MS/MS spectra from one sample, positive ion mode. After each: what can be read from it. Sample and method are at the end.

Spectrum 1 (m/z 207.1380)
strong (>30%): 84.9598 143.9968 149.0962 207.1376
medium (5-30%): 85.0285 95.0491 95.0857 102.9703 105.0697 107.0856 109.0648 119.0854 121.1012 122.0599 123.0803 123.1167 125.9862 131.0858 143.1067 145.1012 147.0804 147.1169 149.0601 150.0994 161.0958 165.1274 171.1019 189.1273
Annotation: Ion formula C13H19O2+; adduct and structure open. Confidence 1.00. It comes off at 1.7 min.

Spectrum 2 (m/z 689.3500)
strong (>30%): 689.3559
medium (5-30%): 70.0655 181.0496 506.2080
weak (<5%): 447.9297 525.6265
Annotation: No annotation. It comes off at 1.9 min.

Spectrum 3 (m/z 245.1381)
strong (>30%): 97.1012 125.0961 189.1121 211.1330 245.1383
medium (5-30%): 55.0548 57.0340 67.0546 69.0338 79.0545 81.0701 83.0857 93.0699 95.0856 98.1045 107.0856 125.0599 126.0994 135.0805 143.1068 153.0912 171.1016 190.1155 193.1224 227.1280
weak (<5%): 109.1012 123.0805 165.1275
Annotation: Main product ions: 227.1280 C12H19O4+, 189.1121 C9H17O4+, 125.0961 C8H13O+, 97.1012 C7H13+. Ion formula C12H21O5+; adduct and structure open. Confidence 1.00. It comes off at 2.1 min.

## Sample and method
Organism or sample type: Homo sapiens
Acquired on: Q Exactive
Material: feces
Extract: ethanol-water (9:1)
Time: day 5
Method: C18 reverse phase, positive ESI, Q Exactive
